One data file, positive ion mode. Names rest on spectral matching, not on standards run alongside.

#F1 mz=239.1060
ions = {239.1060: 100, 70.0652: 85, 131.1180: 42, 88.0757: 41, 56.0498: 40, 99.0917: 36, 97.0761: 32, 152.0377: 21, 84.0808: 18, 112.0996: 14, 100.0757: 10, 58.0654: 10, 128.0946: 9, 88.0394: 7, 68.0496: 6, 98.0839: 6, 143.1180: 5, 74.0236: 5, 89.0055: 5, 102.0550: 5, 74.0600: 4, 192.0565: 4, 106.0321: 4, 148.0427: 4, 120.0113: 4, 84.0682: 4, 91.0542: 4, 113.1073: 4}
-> Tentative: 4-(2-Hydroxyethyl)-1-piperazineethanesulfonic acid (C8H18N2O4S, [M+H]+), S(=O)(=O)([O-])CCN1CC[NH+](CCO)CC1, or a close isomer. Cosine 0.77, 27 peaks. tR 22.2 min.
Peaks:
  56.0498 = C3H6N+
  58.0654 = C3H8N+
  68.0496 = C4H6N+
  70.0652 = C4H8N+
  74.0600 = C3H8NO+
  84.0808 = C5H10N+
  88.0757 = C4H10NO+
  97.0761 = C5H9N2+
  99.0917 = C5H11N2+
  100.0757 = C5H10NO+
  113.1073 = C6H13N2+
  120.0113 = C3H6NO2S+
  131.1180 = C6H15N2O+
  152.0377 = C4H10NO3S+ loss of C4H9NO
  239.1060 = precursor

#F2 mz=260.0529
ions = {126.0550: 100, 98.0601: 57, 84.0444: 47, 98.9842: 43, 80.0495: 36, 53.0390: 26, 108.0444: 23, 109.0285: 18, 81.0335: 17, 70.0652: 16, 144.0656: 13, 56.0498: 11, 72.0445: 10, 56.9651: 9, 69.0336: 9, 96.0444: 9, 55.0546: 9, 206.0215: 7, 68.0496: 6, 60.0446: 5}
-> C6H14NO8P, seen as [M+H]+. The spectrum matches Glucosamine 6-phosphate, O=P(O)(O)OCC1OC(O)C(N)C(O)C1O (MSI level 2). A positional isomer or stereoisomer could give the same spectrum. tR 22.2 min.
Peaks:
  53.0390 = C4H5+
  55.0546 = C4H7+
  56.0498 = C3H6N+
  60.0446 = C2H6NO+
  68.0496 = C4H6N+
  69.0336 = C4H5O+
  70.0652 = C4H8N+
  72.0445 = C3H6NO+
  80.0495 = C5H6N+
  81.0335 = C5H5O+
  84.0444 = C4H6NO+
  96.0444 = C5H6NO+
  98.0601 = C5H8NO+
  98.9842 = H4O4P+
  108.0444 = C6H6NO+
  109.0285 = C6H5O2+
  126.0550 = C6H8NO2+
  206.0215 = C6H9NO5P+ loss of 3 H2O

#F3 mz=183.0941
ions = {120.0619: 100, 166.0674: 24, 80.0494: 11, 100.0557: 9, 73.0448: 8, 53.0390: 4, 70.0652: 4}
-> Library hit: eflornithine; C6H12F2N2O2; [M+H]+; OC(=O)C(N)(CCCN)C(F)F. A positional isomer or stereoisomer could give the same spectrum. tR 23.4 min.
Peaks:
  53.0390 = C4H5+
  70.0652 = C4H8N+
  73.0448 = C4H6F+
  80.0494 = C5H6N+
  100.0557 = C5H7FN+ loss of CH6FNO2
  120.0619 = C5H8F2N+ loss of CH5NO2
  166.0674 = C6H10F2NO2+ loss of NH3

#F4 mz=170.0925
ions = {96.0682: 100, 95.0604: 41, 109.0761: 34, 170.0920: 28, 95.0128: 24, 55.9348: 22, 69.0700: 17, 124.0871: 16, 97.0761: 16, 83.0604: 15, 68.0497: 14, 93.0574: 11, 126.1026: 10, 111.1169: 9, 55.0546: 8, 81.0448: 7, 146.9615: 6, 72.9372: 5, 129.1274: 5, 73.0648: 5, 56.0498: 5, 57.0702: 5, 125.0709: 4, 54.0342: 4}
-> C7H11N3O2, [M+H]+: 1-Methyl-L-histidine or an isomer (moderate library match). Cn1cnc(CC(N)C(=O)O)c1 The isomer 3-methylhistidine (Cn1cncc1CC(N)C(=O)O) fits about as well. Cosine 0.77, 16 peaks. tR 24.7 min.
Peaks:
  54.0342 = C3H4N+
  55.0546 = C4H7+
  56.0498 = C3H6N+
  68.0497 = C4H6N+
  81.0448 = C4H5N2+ loss of C3H7NO2
  83.0604 = C4H7N2+ loss of C3H5NO2
  93.0574 = C6H7N+•
  95.0604 = C5H7N2+ loss of C2H5NO2
  97.0761 = C5H9N2+ loss of C2H3NO2
  109.0761 = C6H9N2+ loss of CH3NO2
  124.0871 = C6H10N3+ loss of CH2O2
  125.0709 = C6H9N2O+ loss of CH3NO
  126.1026 = C6H12N3+ loss of CO2
  170.0920 = precursor

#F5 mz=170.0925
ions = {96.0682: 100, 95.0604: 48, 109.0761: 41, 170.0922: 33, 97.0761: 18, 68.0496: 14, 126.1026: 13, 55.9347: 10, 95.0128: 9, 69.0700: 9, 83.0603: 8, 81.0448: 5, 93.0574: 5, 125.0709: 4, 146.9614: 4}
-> Level 2: 3-methylhistidine | C7H11N3O2 | [M+H]+ | C(c1cncn1C)C(N)C(=O)O Ambiguous: 1-Methyl-L-histidine (Cn1cnc(CC(N)C(=O)O)c1) fits too. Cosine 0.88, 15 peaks. tR 25.6 min.
Peaks:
  68.0496 = C4H6N+
  81.0448 = C4H5N2+ loss of C3H7NO2
  83.0603 = C4H7N2+ loss of C3H5NO2
  95.0604 = C5H7N2+ loss of C2H5NO2
  97.0761 = C5H9N2+ loss of C2H3NO2
  109.0761 = C6H9N2+ loss of CH3NO2
  125.0709 = C6H9N2O+ loss of CH3NO
  126.1026 = C6H12N3+ loss of CO2
  170.0922 = precursor

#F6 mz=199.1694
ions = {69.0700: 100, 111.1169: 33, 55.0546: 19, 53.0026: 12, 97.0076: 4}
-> Unknown. tR 28.7 min.

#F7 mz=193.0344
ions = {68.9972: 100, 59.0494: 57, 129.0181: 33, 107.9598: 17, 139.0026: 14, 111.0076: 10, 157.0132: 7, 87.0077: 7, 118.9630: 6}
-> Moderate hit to Citric acid, C(O)(CC(=O)O)(CC(=O)O)C(=O)O; C6H8O7 as [M+H]+. The formula is firmer than the structure. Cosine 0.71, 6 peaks. tR 32.4 min.
Peaks:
  68.9972 = C3HO2+
  87.0077 = C3H3O3+
  111.0076 = C5H3O3+ loss of CH6O4
  129.0181 = C5H5O4+ loss of CH2O2 + H2O

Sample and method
Acquired on: Q Exactive
Sample: material: metabolite standard mixture 2 (amino acids, organic acids, sugars, lactones, carnitine, choline); method: MS/MS fragmentation, positive mode; run type: standard
Project: Glasgow Polyomics Metabolite Standards (mainly amino acid, sugar, nucleotide, and TCA cycle metabolism) measured with pHILIC and HILIC gradients
